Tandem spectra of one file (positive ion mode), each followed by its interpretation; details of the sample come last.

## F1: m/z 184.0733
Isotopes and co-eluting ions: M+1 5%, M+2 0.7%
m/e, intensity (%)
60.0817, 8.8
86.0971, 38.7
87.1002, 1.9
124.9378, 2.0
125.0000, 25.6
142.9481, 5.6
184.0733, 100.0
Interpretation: The precursor loses C3H9N (trimethylamine) to 125.0000, H3O4P (phosphoric acid) to 86.0971. Marker ions: 60.0817 protonated trimethylamine. Level 2: Phosphocholine | C5H15NO4P | [M]+ | C[N+](C)(C)CCOP(=O)(O)O. RT 0.9 min. CE 30.

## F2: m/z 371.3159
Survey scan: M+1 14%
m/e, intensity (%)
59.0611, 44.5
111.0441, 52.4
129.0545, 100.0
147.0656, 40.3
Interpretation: Fragment formulas: 147.0656 C6H11O4+, 129.0545 C6H9O3+, 111.0441 C6H7O2+. The ion is C22H43O4+. RT 0.7 min. CE 30.

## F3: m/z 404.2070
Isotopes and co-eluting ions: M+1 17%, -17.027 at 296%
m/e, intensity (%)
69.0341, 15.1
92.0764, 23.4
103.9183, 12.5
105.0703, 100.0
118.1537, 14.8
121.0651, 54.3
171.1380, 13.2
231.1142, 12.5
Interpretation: Ion C22H30NO6+, likely [M+NH4]+ of C22H26O6; structure open. RT 2.7 min. CE 30.
Chance of each structure for C22H26O6 [M+NH4]+: Cc1ccc(C2OC3COC(c4ccc(C)cc4)OC3C(C(O)CO)O2)cc1 (47%); Cc1ccc(C2OCC(C(O)C(O)C3COC(c4ccc(C)cc4)O3)O2)cc1 (9%); Cc1ccccc1C1OC2COC(c3ccccc3C)OC2C(C(O)CO)O1 (4%); Cc1ccc(C2OCC(C3OC(c4ccc(C)cc4)OC3C(O)CO)O2)cc1 (3%); none of these (37%)

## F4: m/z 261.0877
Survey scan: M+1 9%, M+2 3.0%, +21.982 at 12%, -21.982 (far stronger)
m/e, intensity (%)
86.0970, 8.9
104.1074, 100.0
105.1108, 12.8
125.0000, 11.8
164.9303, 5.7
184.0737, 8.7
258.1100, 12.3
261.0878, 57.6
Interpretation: [M+Na]+ of C8H18N2O4S: 4-(2-Hydroxyethyl)-1-piperazineethanesulfonic acid, O=S(=O)(O)CCN1CCN(CCO)CC1. This ion alone may not settle the call. RT 0.9 min. CE 30.

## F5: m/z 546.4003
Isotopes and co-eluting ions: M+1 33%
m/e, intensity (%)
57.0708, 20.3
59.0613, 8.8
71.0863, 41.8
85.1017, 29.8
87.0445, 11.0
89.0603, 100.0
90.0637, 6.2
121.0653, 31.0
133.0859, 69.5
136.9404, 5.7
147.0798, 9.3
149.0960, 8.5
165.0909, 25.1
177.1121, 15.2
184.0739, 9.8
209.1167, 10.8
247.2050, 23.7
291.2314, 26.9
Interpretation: Assigned ions: 121.0653 C8H9O+, 71.0863 C5H11+. Ion C29H56NO8+, likely [M+NH4]+ of C29H52O8; structure open. RT 5.5 min. CE 30.
Chance of each structure for C29H52O8 [M+NH4]+: CCCCCCCCCc1ccc(OCCOCCOCCOCCOCCOCCOCCO)cc1 (49%); CCCCCCC(C)(C)c1ccc(OCCOCCOCCOCCOCCOCCOCCO)cc1 (6%); CCC(C)CCC(CC)c1ccc(OCCOCCOCCOCCOCCOCCOCCO)cc1 (5%); CC(C)CCCCCCc1ccc(OCCOCCOCCOCCOCCOCCOCCO)cc1 (3%); none of these (37%)

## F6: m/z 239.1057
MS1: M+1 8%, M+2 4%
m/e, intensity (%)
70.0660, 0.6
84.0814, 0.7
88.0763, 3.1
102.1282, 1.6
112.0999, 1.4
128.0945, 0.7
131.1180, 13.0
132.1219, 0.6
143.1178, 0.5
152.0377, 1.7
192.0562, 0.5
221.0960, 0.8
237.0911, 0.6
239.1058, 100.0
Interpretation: Fragment formulas: 221.0960 C8H17N2O3S+, 152.0377 C4H10NO3S+, 131.1180 C6H15N2O+, 88.0763 C4H10NO+, 84.0814 C5H10N+, 70.0660 C4H8N+. [M+H]+ of 4-(2-Hydroxyethyl)-1-piperazineethanesulfonic acid (C8H18N2O4S); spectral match. O=S(=O)([O-])CCN1CC[NH+](CCO)CC1. RT 0.9 min. CE 30.

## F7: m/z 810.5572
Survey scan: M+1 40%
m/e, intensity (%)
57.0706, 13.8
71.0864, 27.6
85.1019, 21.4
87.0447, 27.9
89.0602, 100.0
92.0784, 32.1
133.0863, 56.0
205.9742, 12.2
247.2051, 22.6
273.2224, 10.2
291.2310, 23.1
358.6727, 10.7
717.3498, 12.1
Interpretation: Ion C41H80NO14+, likely [M+NH4]+ of C41H76O14; structure open. RT 5.0 min. CE 30.
Chance of each structure for C41H76O14 [M+NH4]+: CCCCCCCCCc1ccc(OCCOCCOCCOCCOCCOCCOCCOCCOCCOCCOCCOCCOCCO)cc1 (44%); CCCCCC(C)(CC)c1ccc(OCCOCCOCCOCCOCCOCCOCCOCCOCCOCCOCCOCCOCCO)cc1 (4%); CCCCCCC(C)(C)c1ccc(OCCOCCOCCOCCOCCOCCOCCOCCOCCOCCOCCOCCOCCO)cc1 (4%); CCC(C)CCC(CC)c1ccc(OCCOCCOCCOCCOCCOCCOCCOCCOCCOCCOCCOCCOCCO)cc1 (3%); none of these (45%)

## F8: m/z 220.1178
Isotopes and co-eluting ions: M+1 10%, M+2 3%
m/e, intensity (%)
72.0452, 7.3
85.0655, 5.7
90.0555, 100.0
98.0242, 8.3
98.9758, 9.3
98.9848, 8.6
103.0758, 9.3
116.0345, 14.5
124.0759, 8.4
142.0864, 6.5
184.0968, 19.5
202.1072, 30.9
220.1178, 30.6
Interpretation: The precursor loses H2O (water) to 202.1072, H4O2 (two waters) to 184.0968. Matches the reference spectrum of pantothenic acid. Formula C9H17NO5, ion [M+H]+, structure CC(C)(CO)C(O)C(=O)NCCC(=O)O. RT 0.9 min. CE 30.

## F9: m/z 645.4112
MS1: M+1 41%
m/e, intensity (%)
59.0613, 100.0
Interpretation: The ion is C36H57N2O8+. This ion alone may not settle the call. RT 5.2 min. CE 30.

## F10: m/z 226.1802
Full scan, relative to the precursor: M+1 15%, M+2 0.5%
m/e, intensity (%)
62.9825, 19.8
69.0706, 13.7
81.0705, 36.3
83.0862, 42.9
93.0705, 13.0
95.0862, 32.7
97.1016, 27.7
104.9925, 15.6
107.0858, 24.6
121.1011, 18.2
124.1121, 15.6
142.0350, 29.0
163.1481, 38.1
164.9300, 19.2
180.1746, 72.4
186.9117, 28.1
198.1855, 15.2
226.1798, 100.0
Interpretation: The ion is C13H24NO2+. RT 1.4 min. CE 30.
Chance of each structure: 13-amino-13-oxotridecanoic acid, NC(=O)CCCCCCCCCCCC(=O)O as [M+H-H2O]+ (in silico) (9%); azacyclotetradecane-2,14-dione, O=C1CCCCCCCCCCCC(=O)N1 as [M+H]+ (3%); 12-(methylamino)-12-oxododecanoic acid, CNC(=O)CCCCCCCCCCC(=O)O as [M+H-H2O]+ (3%); none of these (85%)

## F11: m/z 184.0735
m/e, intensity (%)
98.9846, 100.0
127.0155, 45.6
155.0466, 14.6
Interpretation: Fragments: 155.0466 C4H12O4P+, 127.0155 C2H8O4P+, 98.9846 H4O4P+. The ion is C5H15NO4P+. RT 1.6 min. CE 30.

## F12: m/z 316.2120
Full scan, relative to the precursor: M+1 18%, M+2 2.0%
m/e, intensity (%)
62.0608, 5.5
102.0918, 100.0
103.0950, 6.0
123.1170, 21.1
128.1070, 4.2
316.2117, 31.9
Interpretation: Ion C16H30NO5+, likely [M+H]+ of C16H29NO5; structure open. RT 1.5 min. CE 30.
Chance of each structure for C16H29NO5 [M+H]+: COC(=O)CCC(=O)OCCN1C(C)(C)CC(O)CC1(C)C (11%); CC1(C)CC(OC(=O)CCCC(=O)O)CC(C)(C)N1CCO (in silico) (3%); COC(=O)CCC(=O)OC1CC(C)(C)N(CCO)C(C)(C)C1 (in silico) (3%); none of these (83%)

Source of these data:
Species: Homo sapiens
Instrument: Thermo Q Exactive Orbitrap
Study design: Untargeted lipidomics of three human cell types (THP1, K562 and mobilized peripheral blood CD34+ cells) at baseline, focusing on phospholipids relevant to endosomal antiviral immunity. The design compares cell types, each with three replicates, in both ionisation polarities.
Strain: K562
Material: cultured cells
Genotype: IFITM3 overexpression
This injection: chromatography: Reversed phase; ACQUITY UPLC HSS T3 (150 x 2.1mm,1.8um); group: K562 Oe-IFITM3
Dataset: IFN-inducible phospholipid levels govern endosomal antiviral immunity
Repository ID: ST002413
